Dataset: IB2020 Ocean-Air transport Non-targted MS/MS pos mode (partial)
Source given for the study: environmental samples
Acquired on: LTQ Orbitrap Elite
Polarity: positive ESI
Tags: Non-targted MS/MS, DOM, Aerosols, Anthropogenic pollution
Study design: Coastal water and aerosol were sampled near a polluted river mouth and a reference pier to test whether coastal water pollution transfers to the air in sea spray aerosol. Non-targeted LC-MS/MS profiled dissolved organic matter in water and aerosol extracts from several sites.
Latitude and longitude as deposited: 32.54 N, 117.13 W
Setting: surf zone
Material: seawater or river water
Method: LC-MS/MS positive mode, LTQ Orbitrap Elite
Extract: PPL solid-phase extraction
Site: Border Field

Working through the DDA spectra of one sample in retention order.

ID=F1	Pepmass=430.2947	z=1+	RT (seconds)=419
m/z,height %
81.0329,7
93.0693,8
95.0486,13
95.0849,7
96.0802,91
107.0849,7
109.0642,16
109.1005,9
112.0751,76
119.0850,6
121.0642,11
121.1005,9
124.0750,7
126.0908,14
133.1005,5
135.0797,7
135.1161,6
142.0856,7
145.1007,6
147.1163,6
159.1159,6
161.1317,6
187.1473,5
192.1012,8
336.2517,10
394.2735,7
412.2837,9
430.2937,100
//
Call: Ion formula C26H40NO4+; adduct and structure open.
Peak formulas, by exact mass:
- 430.2937 precursor
- 412.2837 C26H38NO3+
- 394.2735 C26H36NO2+
- 336.2517 C20H34NO3+
- 192.1012 C11H14NO2+
- 187.1473 C14H19+
- 161.1317 C12H17+
- 159.1159 C12H15+
- 147.1163 C11H15+
- 145.1007 C11H13+
- 142.0856 C7H12NO2+
- 135.1161 C10H15+
- 135.0797 C9H11O+
- 133.1005 C10H13+
- 126.0908 C7H12NO+
- 124.0750 C7H10NO+
- 121.1005 C9H13+
- 121.0642 C8H9O+
- 119.0850 C9H11+
- 112.0751 C6H10NO+
- 109.1005 C8H13+
- 109.0642 C7H9O+
- 107.0849 C8H11+
- 96.0802 C6H10N+
- 95.0849 C7H11+
- 95.0486 C6H7O+
- 93.0693 C7H9+
- 81.0329 C5H5O+

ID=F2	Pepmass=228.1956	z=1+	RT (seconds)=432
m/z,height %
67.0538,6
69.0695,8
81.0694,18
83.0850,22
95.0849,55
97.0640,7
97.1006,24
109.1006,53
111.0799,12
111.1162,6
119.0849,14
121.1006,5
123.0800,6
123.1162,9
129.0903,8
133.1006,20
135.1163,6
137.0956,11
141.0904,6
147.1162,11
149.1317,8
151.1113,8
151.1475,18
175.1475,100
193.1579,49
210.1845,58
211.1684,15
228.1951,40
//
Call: Ion formula C13H26NO2+; adduct and structure open.
Peak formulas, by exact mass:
- 228.1951 precursor
- 211.1684 C13H23O2+
- 210.1845 C13H24NO+
- 193.1579 C13H21O+
- 175.1475 C13H19+
- 151.1475 C11H19+
- 151.1113 C10H15O+
- 149.1317 C11H17+
- 147.1162 C11H15+
- 141.0904 C8H13O2+
- 135.1163 C10H15+
- 133.1006 C10H13+
- 129.0903 C7H13O2+
- 123.1162 C9H15+
- 123.0800 C8H11O+
- 121.1006 C9H13+
- 119.0849 C9H11+
- 111.1162 C8H15+
- 111.0799 C7H11O+
- 109.1006 C8H13+
- 97.1006 C7H13+
- 97.0640 C6H9O+
- 95.0849 C7H11+
- 83.0850 C6H11+
- 81.0694 C6H9+
- 69.0695 C5H9+
- 67.0538 C5H7+

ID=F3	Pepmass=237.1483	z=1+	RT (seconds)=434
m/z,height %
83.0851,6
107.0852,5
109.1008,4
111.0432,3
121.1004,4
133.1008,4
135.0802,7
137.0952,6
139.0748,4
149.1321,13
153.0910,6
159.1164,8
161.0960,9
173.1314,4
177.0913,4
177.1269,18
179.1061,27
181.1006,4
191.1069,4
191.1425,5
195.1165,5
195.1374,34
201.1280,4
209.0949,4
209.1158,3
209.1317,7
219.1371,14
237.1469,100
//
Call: Ion formula C14H21O3+; adduct and structure open.
Peak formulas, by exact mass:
- 237.1469 precursor
- 219.1371 C14H19O2+
- 209.1158 C12H17O3+
- 195.1374 C12H19O2+
- 191.1425 C13H19O+
- 179.1061 C11H15O2+
- 177.1269 C12H17O+
- 173.1314 C13H17+
- 161.0960 C11H13O+
- 159.1164 C12H15+
- 153.0910 C9H13O2+
- 149.1321 C11H17+
- 139.0748 C8H11O2+
- 137.0952 C9H13O+
- 135.0802 C9H11O+
- 133.1008 C10H13+
- 121.1004 C9H13+
- 111.0432 C6H7O2+
- 109.1008 C8H13+
- 107.0852 C8H11+
- 83.0851 C6H11+

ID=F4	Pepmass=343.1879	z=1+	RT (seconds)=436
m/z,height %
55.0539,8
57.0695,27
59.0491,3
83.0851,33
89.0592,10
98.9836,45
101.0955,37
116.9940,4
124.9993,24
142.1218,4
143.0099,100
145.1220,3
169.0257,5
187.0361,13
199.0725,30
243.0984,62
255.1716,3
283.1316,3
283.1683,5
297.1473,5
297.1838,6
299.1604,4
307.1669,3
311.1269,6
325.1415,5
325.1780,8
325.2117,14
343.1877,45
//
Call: C14H32O7P+; most likely C14H31O7P as [M+H]+. No structure assigned.
Peak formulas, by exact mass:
- 343.1877 precursor
- 299.1604 C12H28O6P+
- 243.0984 C8H20O6P+
- 199.0725 C6H16O5P+
- 187.0361 C4H12O6P+
- 169.0257 C4H10O5P+
- 143.0099 C2H8O5P+
- 124.9993 C2H6O4P+
- 101.0955 C6H13O+
- 98.9836 H4O4P+
- 89.0592 C4H9O2+
- 83.0851 C6H11+
- 57.0695 C4H9+
- 55.0539 C4H7+
Candidates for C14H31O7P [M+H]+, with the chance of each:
- bis(2-butoxyethyl) 2-hydroxyethyl phosphate, CCCCOCCOP(=O)(OCCO)OCCOCCCC (30%)
- CCCCOCCOCCOP(=O)(O)OCCOCCCC (in silico) (11%)
- other (59%)

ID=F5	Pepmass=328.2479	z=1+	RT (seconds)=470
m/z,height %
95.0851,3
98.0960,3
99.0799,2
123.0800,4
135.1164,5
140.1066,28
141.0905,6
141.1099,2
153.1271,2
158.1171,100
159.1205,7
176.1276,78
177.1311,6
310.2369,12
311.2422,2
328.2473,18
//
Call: Level 2: C18H33NO4 | [M+H]+ | CC(C)CC1NC(=O)CCCCCCCC(C)OC(=O)CC1O.
Peak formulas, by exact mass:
- 328.2473 precursor
- 310.2369 C18H32NO3+
- 176.1276 C8H18NO3+
- 158.1171 C8H16NO2+
- 140.1066 C8H14NO+
- 135.1164 C10H15+
- 123.0800 C8H11O+

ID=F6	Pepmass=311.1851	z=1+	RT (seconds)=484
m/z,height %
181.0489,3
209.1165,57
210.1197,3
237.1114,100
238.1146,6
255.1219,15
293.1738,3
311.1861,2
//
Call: Ion formula probably C17H27O5+.
Peak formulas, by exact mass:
- 311.1861 precursor
- 255.1219 C13H19O5+
- 237.1114 C13H17O4+
- 209.1165 C12H17O3+

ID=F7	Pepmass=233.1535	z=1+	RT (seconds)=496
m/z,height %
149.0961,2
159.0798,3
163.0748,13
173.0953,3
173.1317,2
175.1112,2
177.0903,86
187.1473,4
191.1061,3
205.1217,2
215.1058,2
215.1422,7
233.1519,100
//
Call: Ion formula C15H21O2+; adduct and structure open.
Peak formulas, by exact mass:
- 233.1519 precursor
- 215.1422 C15H19O+
- 187.1473 C14H19+
- 177.0903 C11H13O2+
- 163.0748 C10H11O2+
- 159.0798 C11H11O+

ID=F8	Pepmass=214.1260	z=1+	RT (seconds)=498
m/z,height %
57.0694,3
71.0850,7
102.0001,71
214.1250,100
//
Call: Best structure, with high confidence: Octhilinone, CCCCCCCCn1sccc1=O (C11H19NOS, [M+H]+).
Peak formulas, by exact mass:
- 214.1250 precursor
- 102.0001 C3H4NOS+
- 71.0850 C5H11+
- 57.0694 C4H9+
Candidates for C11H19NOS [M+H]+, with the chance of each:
- Octhilinone, CCCCCCCCn1sccc1=O (97%)
- other (3%)
